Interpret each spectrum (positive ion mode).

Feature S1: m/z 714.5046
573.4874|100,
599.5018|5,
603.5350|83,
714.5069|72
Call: Lipid: PE 34:3 (C39H72NO8P, [M+H]+). RT = 5.9 min.
Peak assignments: 714.5069 = C39H73NO8P+ (precursor) | 573.4874 = C37H65O4+

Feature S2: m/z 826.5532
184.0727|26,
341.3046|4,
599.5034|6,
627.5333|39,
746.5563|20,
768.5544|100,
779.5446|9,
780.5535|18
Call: Ion C45H81NO10P+, likely [M+H]+ of C45H80NO10P; structure open. Estimated probability 0.91. RT = 6.0 min.
Peak assignments: 780.5535 = C44H79NO8P+ | 768.5544 = C43H79NO8P+ | 627.5333 = C41H71O4+ | 599.5034 = C39H67O4+ | 184.0727 = C5H15NO4P+

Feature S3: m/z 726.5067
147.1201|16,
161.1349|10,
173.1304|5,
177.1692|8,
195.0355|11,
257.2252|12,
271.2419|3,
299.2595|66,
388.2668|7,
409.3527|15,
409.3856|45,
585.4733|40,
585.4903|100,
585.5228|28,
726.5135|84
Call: phosphatidylethanolamine; PE 35:4; C40H72NO8P; [M+H]+. RT = 6.1 min.
Peak assignments: 726.5135 = C40H73NO8P+ (precursor) | 585.5228 = C39H69O3+ | 585.4903 = C38H65O4+ | 409.3856 = C30H49+ | 299.2595 = C18H35O3+

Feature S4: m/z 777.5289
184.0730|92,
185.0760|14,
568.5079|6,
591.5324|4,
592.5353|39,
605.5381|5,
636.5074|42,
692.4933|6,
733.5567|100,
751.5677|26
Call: No confident match or formula. RT = 6.1 min

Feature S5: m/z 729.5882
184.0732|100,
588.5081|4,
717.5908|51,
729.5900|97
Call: Fragments are those of a sphingomyelin. Mass fits SM 36:2;O2, C41H81N2O6P, as [M+H]+. RT = 6.1 min.
Peak assignments: 729.5900 = C41H82N2O6P+ (precursor) | 184.0732 = C5H15NO4P+

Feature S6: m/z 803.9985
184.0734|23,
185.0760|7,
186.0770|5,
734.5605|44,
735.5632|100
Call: Not annotated. RT = 6.2 min

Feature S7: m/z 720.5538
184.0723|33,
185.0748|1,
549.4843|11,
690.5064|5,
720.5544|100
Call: [M+H]+ of PC 31:0, C39H78NO8P (rule-based lipid annotation). Only the total of carbons and double bonds is known. RT = 6.2 min.
Peak assignments: 720.5544 = C39H79NO8P+ (precursor) | 690.5064 = C37H73NO8P+ | 184.0723 = C9H12O4+•

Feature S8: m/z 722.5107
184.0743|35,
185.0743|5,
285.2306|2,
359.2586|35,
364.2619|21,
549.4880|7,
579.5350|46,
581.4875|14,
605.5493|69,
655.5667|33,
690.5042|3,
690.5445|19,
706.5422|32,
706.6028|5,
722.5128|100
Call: The ion is C41H73NO7P+. Likely class: Glycerophospholipids. Estimated probability 0.97. RT = 6.4 min.
Peak assignments: 722.5128 = C41H73NO7P+ (precursor) | 605.5493 = C39H73O4+ | 579.5350 = C37H71O4+ | 549.4880 = C35H65O4+ | 364.2619 = C18H39NO4P+ | 359.2586 = C23H35O3+ | 184.0743 = C5H15NO4P+

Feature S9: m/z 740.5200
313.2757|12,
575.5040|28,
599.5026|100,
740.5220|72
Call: Fragments are those of a phosphatidylethanolamine. Mass fits PE 36:4, C41H74NO8P, as [M+H]+. Only the total of carbons and double bonds is known. RT = 6.4 min.
Peak assignments: 740.5220 = C41H75NO8P+ (precursor) | 599.5026 = C39H67O4+ | 575.5040 = C37H67O4+ | 313.2757 = C19H37O3+

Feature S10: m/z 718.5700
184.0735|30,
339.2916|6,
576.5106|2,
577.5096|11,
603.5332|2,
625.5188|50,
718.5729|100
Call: ether phosphatidylcholine; PC O-32:1; C40H80NO7P; [M+H]+. RT = 6.5 min.
Peak assignments: 718.5729 = C40H81NO7P+ (precursor) | 625.5188 = C34H74O7P+ | 339.2916 = C21H39O3+ | 184.0735 = C5H15NO4P+

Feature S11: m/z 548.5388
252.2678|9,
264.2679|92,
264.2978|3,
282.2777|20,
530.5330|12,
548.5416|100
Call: The ion is C36H70NO2+. Estimated probability 1.00. RT = 6.5 min.
Peak assignments: 548.5416 = C36H70NO2+ (precursor) | 530.5330 = C36H68NO+ | 264.2679 = C18H34N+ | 252.2678 = C17H34N+

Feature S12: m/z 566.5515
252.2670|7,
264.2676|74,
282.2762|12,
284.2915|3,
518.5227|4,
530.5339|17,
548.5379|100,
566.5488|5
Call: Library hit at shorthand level: Cer 18:1;O2/18:0 | C36H71NO3 | [M+H]+. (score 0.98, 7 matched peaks). RT = 6.5 min.
Peak assignments: 566.5488 = C36H72NO3+ (precursor) | 548.5379 = C36H70NO2+ | 264.2676 = C18H34N+

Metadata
Species: Rattus norvegicus
Preparation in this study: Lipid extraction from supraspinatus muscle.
Time: 60 days after surgery
Health: rotator cuff tear
Setting: left shoulder
Material: supraspinatus muscle
Data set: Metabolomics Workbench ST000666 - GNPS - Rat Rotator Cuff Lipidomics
